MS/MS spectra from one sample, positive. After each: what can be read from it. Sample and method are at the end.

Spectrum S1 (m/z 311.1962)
strong (>30%): 168.138 [C10H18NO+] 196.135 [C11H18NO2+]
medium (5-30%): 86.096 [C5H12N+] 99.082 [C6H11O+] 116.074 120.080 169.143 187.114 197.136 223.168 229.155 [C11H21N2O3+ (C5H6O lost)] 239.172 249.146 252.084 283.177 291.782 293.205 302.180
Result: C16H27N2O4+; most likely C16H26N2O4 as [M+H]+. No structure assigned. Confidence 0.91. It comes off at 3.7 min.

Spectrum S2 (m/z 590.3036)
strong (>30%): 213.124 [C10H17N2O3+] 590.303 [precursor]
medium (5-30%): 116.071 [C5H10NO2+] 120.082 [C8H10N+] 155.117 203.119 [C12H15N2O+] 214.126 215.142 231.114 [C13H15N2O2+] 245.125 [C9H17N4O4+] 360.194 588.304
weak (<5%): 197.127 217.133 [C13H17N2O+] 229.157 378.184 472.231 587.310
Result: C29H44N5O6S+; most likely C29H43N5O6S as [M+H]+. No structure assigned. Confidence 0.95. It comes off at 3.7 min.
Candidates for C29H43N5O6S [M+H]+, with the chance of each: 0.20 CSCCC(NC(=O)C(N)C(C)C)C(=O)NC(Cc1ccccc1)C(=O)N1CCCC1C(=O)N1CCCC1C(=O)O (in silico); 0.80 other

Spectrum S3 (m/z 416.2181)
strong (>30%): 126.093 154.087 [C8H12NO2+] 301.155 [C17H21N2O3+]
medium (5-30%): 116.070 [C5H10NO2+] 136.078 155.090 273.158 302.161 416.221 [precursor]
weak (<5%): 113.097 127.093 213.132 227.142 251.183 303.164 333.218 398.221 414.258
Result: C22H30N3O5+; most likely C22H29N3O5 as [M+H]+. No structure assigned. Confidence 0.94. It comes off at 3.8 min.

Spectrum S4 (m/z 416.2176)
strong (>30%): 116.071 [C5H10NO2+] 126.092 [C7H12NO+] 154.087 [C8H12NO2+] 301.154 [C17H21N2O3+]
medium (5-30%): 155.092 273.160 [C16H21N2O2+] 302.159 303.174
weak (<5%): 91.055 117.068 126.134 130.071 144.919 213.124 [C10H17N2O3+] 243.148 350.179 414.237 414.264
Result: C22H30N3O5+; most likely C22H29N3O5 as [M+H]+. No structure assigned. Confidence 0.94. It comes off at 3.8 min.

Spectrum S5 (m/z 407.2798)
strong (>30%): 353.248 [C24H33O2+ (3 H2O lost)] 371.258 [C24H35O3+ (2 H2O lost)] 389.269 [C24H37O4+ (H2O lost)] 407.279 [precursor]
medium (5-30%): 145.103 147.119 157.102 [C12H13+] 159.117 [C12H15+] 211.150 [C16H19+] 253.197 335.236 341.248 [C23H33O2+ (CH6O3 lost)] 343.263 [C23H35O2+ (CH2O2 + H2O lost)] 354.251 369.244 372.261 387.254 390.271
Result: Ion formula C24H39O5+; adduct and structure open. Confidence 1.00. It comes off at 3.9 min.

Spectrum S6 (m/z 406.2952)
strong (>30%): 406.295 [precursor]
medium (5-30%): 353.247 [C24H33O2+ (2 H2O + NH3 lost)] 371.259 [C24H35O3+ (H2O + NH3 lost)] 388.284 [C24H38NO3+ (H2O lost)] 389.272
weak (<5%): 133.102 [C10H13+] 139.078 157.102 [C12H13+] 159.117 [C12H15+] 213.165 [C16H21+] 253.195 335.237 [C24H31O+ (H9NO3 lost)] 341.243 343.264 [C23H35O2+ (CH5NO2 lost)] 354.248 369.243 370.274 [C24H36NO2+ (2 H2O lost)] 387.252
Result: Ion formula C24H40NO4+; adduct and structure open. Confidence 0.99. It comes off at 4.3 min.

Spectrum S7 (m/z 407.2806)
strong (>30%): 353.248 [C24H33O2+ (3 H2O lost)] 371.259 [C24H35O3+ (2 H2O lost)]
medium (5-30%): 95.088 133.100 157.102 [C12H13+] 211.148 [C16H19+] 225.164 253.197 270.198 [C19H26O+•] 271.204 335.237 [C24H31O+ (H8O4 lost)] 351.232 354.250 369.239 372.261 389.269 [C24H37O4+ (H2O lost)] 405.265 407.283 [precursor]
Result: Ion formula C24H39O5+; adduct and structure open. Confidence 1.00. It comes off at 4.4 min.

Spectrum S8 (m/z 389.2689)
strong (>30%): 353.247 [C24H33O2+ (2 H2O lost)] 371.259 [C24H35O3+ (H2O lost)] 389.268 [precursor]
medium (5-30%): 145.102 [C11H13+] 157.102 [C12H13+] 159.118 [C12H15+] 211.150 [C16H19+] 253.197 [C19H25+] 317.227 [C24H29+ (H8O4 lost)] 335.235 343.261 351.233 354.251 355.259 372.261 387.253
weak (<5%): 197.132 271.203
Result: Ion formula C24H37O4+; adduct and structure open. Confidence 1.00. It comes off at 4.4 min.

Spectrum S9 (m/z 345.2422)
strong (>30%): 327.231 [C22H31O2+ (H2O lost)] 345.242 [precursor]
medium (5-30%): 121.102 [C9H13+] 145.101 [C11H13+] 147.118 [C11H15+] 159.118 [C12H15+] 161.133 [C12H17+] 185.134 [C14H17+] 251.181 [C19H23+ (C3H10O3 lost)] 253.196 [C19H25+ (C3H8O3 lost)] 254.204 271.208 272.207 281.224 299.239 [C21H31O+ (CH2O2 lost)] 309.221 [C22H29O+ (2 H2O lost)] 315.231 [C21H31O2+ (CH2O lost)] 328.233
Result: Ion formula C22H33O3+; adduct and structure open. Confidence 1.00. It comes off at 4.5 min.

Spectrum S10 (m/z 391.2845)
strong (>30%): 355.263 [C24H35O2+ (2 H2O lost)] 371.260 373.275 [C24H37O3+ (H2O lost)]
medium (5-30%): 145.102 [C11H13+] 147.117 [C11H15+] 159.119 161.133 [C12H17+] 173.135 199.148 [C15H19+] 213.164 [C16H21+] 335.237 337.252 [C24H33O+ (3 H2O lost)] 353.246 354.252 356.267 372.263 389.269 391.285 [precursor]
Result: Ion formula C24H39O4+; adduct and structure open. Confidence 1.00. It comes off at 4.8 min.

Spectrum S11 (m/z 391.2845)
strong (>30%): 355.263 [C24H35O2+ (2 H2O lost)] 371.260 373.274 [C24H37O3+ (H2O lost)] 389.269
medium (5-30%): 147.118 [C11H15+] 157.101 [C12H13+] 159.119 211.148 [C16H19+] 213.163 227.182 259.168 309.260 [C23H33+ (CH6O4 lost)] 337.254 [C24H33O+ (3 H2O lost)] 353.250 356.266 372.262 374.279 391.285 [precursor]
Result: Ion formula C24H39O4+; adduct and structure open. Confidence 1.00. It comes off at 4.8 min.

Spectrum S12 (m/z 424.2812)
strong (>30%): 168.139 [C10H18NO+] 196.134 [C11H18NO2+] 309.217 [C17H29N2O3+]
medium (5-30%): 116.072 197.139 310.223 351.230 [C19H31N2O4+ (C3H7NO lost)] 353.247 [C22H31N3O+•] 369.243 [C22H31N3O2+•] 371.255 [C19H35N2O5+ (C3H3N lost)] 387.252 [C22H33N3O3+•] 389.267 [C22H35N3O3+•] 405.264 [C22H35N3O4+•] 406.268 407.277 424.281 [precursor]
weak (<5%): 281.227 [C21H29+] 335.237
Result: C22H38N3O5+; most likely C22H37N3O5 as [M+H]+. No structure assigned. Confidence 0.97. It comes off at 4.9 min.

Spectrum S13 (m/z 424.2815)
strong (>30%): 168.140 [C10H18NO+] 196.134 [C11H18NO2+] 309.218 [C17H29N2O3+] 371.259 [C22H33N3O2+•] 389.269 [C22H35N3O3+•]
medium (5-30%): 116.073 197.135 281.221 310.222 335.239 353.249 [C22H31N3O+•] 354.253 369.241 [C19H33N2O5+ (C3H5N lost)] 372.262 387.255 [C22H33N3O3+•] 390.270 405.262 [C22H35N3O4+•] 424.279 [precursor]
Result: C22H38N3O5+; most likely C22H37N3O5 as [M+H]+. No structure assigned. Confidence 0.96. It comes off at 4.9 min.

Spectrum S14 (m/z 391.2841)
strong (>30%): 355.263 [C24H35O2+ (2 H2O lost)] 373.273 [C24H37O3+ (H2O lost)]
medium (5-30%): 133.103 145.101 [C11H13+] 147.118 157.102 [C12H13+] 159.117 [C12H15+] 161.132 207.138 [C13H19O2+] 261.185 353.247 354.250 356.268 371.259 374.278 389.268 391.285 [precursor]
weak (<5%): 199.148 [C15H19+]
Result: Level 3: C24H40O5 | [M+H-H2O]+ | cholic acid or isomer | C12CCC(C(C)CCC(=O)O)C1(C)C(O)CC1C2C(O)CC2CC(O)CCC21C. It comes off at 5.0 min.

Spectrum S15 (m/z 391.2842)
strong (>30%): 355.263 [C24H35O2+ (2 H2O lost)] 373.274 [C24H37O3+ (H2O lost)]
medium (5-30%): 133.102 [C10H13+] 135.119 145.102 [C11H13+] 147.118 [C11H15+] 159.118 [C12H15+] 161.134 [C12H17+] 173.133 [C13H17+] 195.139 [C12H19O2+] 199.148 [C15H19+] 213.164 [C16H21+] 337.254 [C24H33O+ (3 H2O lost)] 356.267 374.276 391.284 [precursor]
weak (<5%): 119.087 [C9H11+] 177.128 [C12H17O+]
Result: Ion formula C24H39O4+; adduct and structure open. Confidence 1.00. It comes off at 5.2 min.

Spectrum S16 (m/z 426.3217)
strong (>30%): 355.264 [C24H35O2+ (H9NO3 lost)] 373.274 [C24H37O3+ (2 H2O + NH3 lost)]
medium (5-30%): 145.100 159.118 [C12H15+] 199.144 201.164 [C15H21+] 207.141 337.254 [C24H33O+ (H11NO4 lost)] 353.246 355.200 356.233 356.267 371.275 372.266 [C24H36O3+•] 374.271 [C23H36NO3+ (CH8O2 lost)] 389.271 391.282 407.281
Result: Ion formula C24H44NO5+; adduct and structure open. Confidence 1.00. It comes off at 5.2 min.

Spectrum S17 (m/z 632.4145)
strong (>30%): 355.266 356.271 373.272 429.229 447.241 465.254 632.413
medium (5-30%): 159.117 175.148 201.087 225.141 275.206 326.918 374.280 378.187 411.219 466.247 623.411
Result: Unassigned. It comes off at 5.2 min.

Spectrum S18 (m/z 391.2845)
strong (>30%): 353.247 355.263 [C24H35O2+ (2 H2O lost)] 373.274 [C24H37O3+ (H2O lost)]
medium (5-30%): 133.102 [C10H13+] 145.101 [C11H13+] 147.118 [C11H15+] 159.118 [C12H15+] 161.132 [C12H17+] 173.133 [C13H17+] 199.149 [C15H19+] 245.154 [C16H21O2+] 335.237 337.253 [C24H33O+ (3 H2O lost)] 354.251 356.266 371.258 374.277 389.269
Result: Ion formula C24H39O4+; adduct and structure open. Confidence 1.00. It comes off at 5.3 min.

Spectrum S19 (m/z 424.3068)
strong (>30%): 353.249 [C24H33O2+ (H9NO3 lost)] 371.259 [C24H35O3+ (2 H2O + NH3 lost)] 389.268 [C24H37O4+ (H2O + NH3 lost)] 424.304
medium (5-30%): 147.119 159.115 171.117 [C13H15+] 173.132 177.124 227.145 [C16H19O+] 237.166 245.153 335.237 [C24H31O+ (H11NO4 lost)] 354.250 355.262 372.264 373.272 407.275
Result: Ion formula C24H42NO5+; adduct and structure open. Confidence 1.00. It comes off at 5.5 min.
Candidates for C24H38O5 [M+NH4]+, with the chance of each: 0.25 3-alpha-7-beta-12-keto, CC(CCC(=O)O)C1CCC2C3C(O)CC4CC(O)CCC4(C)C3CC(=O)C12C; 0.16 7-Ketodeoxycholic acid, CC(CCC(=O)O)C1CCC2C3C(=O)CC4CC(O)CCC4(C)C3CC(O)C12C; 0.09 3beta,7alpha,12alpha-Trihydroxychol-5-en-24-oic Acid, CC(CCC(=O)O)C1CCC2C3C(O)C=C4CC(O)CCC4(C)C3CC(O)C12C; 0.07 3-Dehydrocholic acid, CC(CCC(=O)O)C1CCC2C3C(O)CC4CC(=O)CCC4(C)C3CC(O)C12C; 0.43 other

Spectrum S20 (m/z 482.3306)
strong (>30%): 75.028 446.310 [C27H44NO2S+ (2 H2O lost)] 464.322 [C27H46NO3S+ (H2O lost)] 482.332 [precursor]
medium (5-30%): 209.130 255.172 317.227 [C24H29+] 335.189 337.256 [C21H37OS+] 428.293 429.298 434.326 [C26H44NO4+ (CH4S lost)] 435.337 [C26H45NO4+•] 447.312 462.307 465.320 466.319 480.318
Result: C27H48NO4S+; most likely C27H47NO4S as [M+H]+. No structure assigned. Confidence 0.92. It comes off at 5.6 min.
Candidates for C27H47NO4S [M+H]+, with the chance of each: 0.26 CSCCNC(=O)CCC(C)C1CCC2C3C(O)C(O)C4CC(O)CCC4(C)C3CCC12C; 0.11 CSCCNC(=O)CCC(C)C1CCC2C3C(O)CC4CC(O)CCC4(C)C3CC(O)C12C; 0.07 CSCCNC1CCC2(C)C(C1)CC(O)C1C2CC(O)C2(C)C(C(C)CCC(=O)O)CCC12; 0.56 other

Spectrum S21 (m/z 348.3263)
strong (>30%): 348.326 [precursor]
medium (5-30%): 256.264 [C16H34NO+ (C7H8 lost)]
weak (<5%): 87.958 91.055 [C7H7+] 93.071 130.046 151.012 170.104 174.074 181.124 208.093 216.092 255.211 257.244 324.227 328.161 330.318 [C23H40N+ (H2O lost)] 346.201
Result: Ion formula C23H42NO+; adduct and structure open. Class: Benzene and substituted derivatives. Confidence 0.98. It comes off at 5.9 min.

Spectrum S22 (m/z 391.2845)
strong (>30%): 337.252 [C24H33O+ (3 H2O lost)] 355.263 [C24H35O2+ (2 H2O lost)] 373.274 [C24H37O3+ (H2O lost)]
medium (5-30%): 145.103 147.118 [C11H15+] 173.133 [C13H17+] 199.149 [C15H19+] 319.242 [C24H31+ (H8O4 lost)] 356.265 374.275 391.284 [precursor]
weak (<5%): 161.135 165.127 [C11H17O+] 185.133 [C14H17+] 213.165 [C16H21+] 241.159 338.258 389.269
Result: Ion formula C24H39O4+; adduct and structure open. Confidence 1.00. It comes off at 6.3 min.

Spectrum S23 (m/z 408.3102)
strong (>30%): 309.260 355.263 [C24H35O2+ (2 H2O + NH3 lost)] 373.274 [C24H37O3+ (H2O + NH3 lost)] 391.286 [C24H39O4+ (NH3 lost)] 392.287
medium (5-30%): 131.082 135.118 [C10H15+] 199.148 201.158 238.126 310.260 327.262 337.253 [C24H33O+ (H9NO3 lost)] 339.268 356.267 357.282 374.276 391.242
Result: C24H42NO4+; most likely C24H38O4 as [M+NH4]+. No structure assigned. Confidence 0.91. It comes off at 6.5 min.
Candidates for C24H38O4 [M+NH4]+, with the chance of each: 0.10 3a,7k-chenodeoxy-cholic-acid, CC(CCC(=O)O)C1CCC2C3C(=O)CC4CC(O)CCC4(C)C3CCC12C; 0.09 12-Ketolithocholic acid, CC(CCC(=O)O)C1CCC2C3CCC4CC(O)CCC4(C)C3CC(=O)C12C; 0.08 7beta-Hydroxy-12-oxo-5beta-cholan-24-oic Acid, CC(CCC(=O)O)C1CCC2C3C(O)CC4CCCCC4(C)C3CC(=O)C12C; 0.73 other

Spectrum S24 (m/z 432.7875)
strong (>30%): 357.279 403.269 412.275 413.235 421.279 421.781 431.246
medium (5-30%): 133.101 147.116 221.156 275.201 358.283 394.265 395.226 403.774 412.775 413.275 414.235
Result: No confident match or formula. It comes off at 6.9 min.

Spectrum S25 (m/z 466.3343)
strong (>30%): 430.315 [C27H44NOS+ (2 H2O lost)] 448.324 [C27H46NO2S+ (H2O lost)] 466.341 [precursor]
medium (5-30%): 75.029 149.134 199.147 215.181 [C16H23+] 231.181 321.261 [C21H37S+] 357.293 382.306 416.338 430.246 431.319 449.329 450.326 464.278 464.356
Result: Ion formula C27H48NO3S+; adduct and structure open. Confidence 0.94. It comes off at 7.1 min.
Candidates for C27H47NO3S [M+H]+, with the chance of each: 0.19 CSCCNC(=O)CCC(C)C1CCC2C3CCC4CC(O)CCC4(C)C3CC(O)C12C; 0.19 CSCCNC(=O)CCC(C)C1CCC2C3C(O)CC4CC(O)CCC4(C)C3CCC12C; 0.62 other

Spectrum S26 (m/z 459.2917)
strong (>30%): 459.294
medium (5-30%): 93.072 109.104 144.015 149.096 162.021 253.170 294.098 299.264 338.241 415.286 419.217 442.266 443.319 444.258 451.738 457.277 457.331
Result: Not annotated. It comes off at 7.1 min.

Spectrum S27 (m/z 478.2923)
strong (>30%): 149.097 [C10H13O+] 149.136 337.273 [C21H37O3+] 427.355 475.303 478.291 [precursor]
medium (5-30%): 119.086 [C9H11+] 121.103 154.056 157.101 [C12H13+] 185.126 251.180 [C19H23+] 281.161 338.271 [C20H36NO3+] 343.214 371.289 461.294 461.324
Result: [M+H]+ of LPE 18:2, C23H44NO7P (rule-based lipid annotation). It comes off at 7.3 min.

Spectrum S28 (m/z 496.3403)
strong (>30%): 184.073 [C5H15NO4P+] 313.274 [C19H37O3+] 496.338 [precursor]
medium (5-30%): 88.042 106.053 125.000 [C2H6O4P+] 155.009 185.077 314.276 393.245 480.272
weak (<5%): 95.086 123.120 223.169 260.052 445.230 477.352 478.365
Result: Ion formula C24H51NO7P+; adduct and structure open. Confidence 1.00. It comes off at 7.5 min.

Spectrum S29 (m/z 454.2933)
strong (>30%): 313.274 [C19H37O3+] 454.292 [precursor]
medium (5-30%): 81.072 162.023 179.050 282.280 [C18H36NO+] 314.276 393.238 436.282 [C21H43NO6P+ (H2O lost)] 437.287
weak (<5%): 76.025 149.133 173.026 181.045 216.065 [C5H15NO6P+] 283.282 451.301 452.294
Result: LPE 16:0, C21H44NO7P, [M+H]+; lysophosphatidylethanolamine by its class-specific fragments. It comes off at 7.5 min.

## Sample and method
Sample origin: Mus musculus
Acquired on: maXis
Preparation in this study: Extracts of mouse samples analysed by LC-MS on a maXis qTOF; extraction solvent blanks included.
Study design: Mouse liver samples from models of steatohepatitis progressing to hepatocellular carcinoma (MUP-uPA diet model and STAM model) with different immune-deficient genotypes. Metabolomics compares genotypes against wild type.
Genotype: wild type
Model: STAM
Dataset: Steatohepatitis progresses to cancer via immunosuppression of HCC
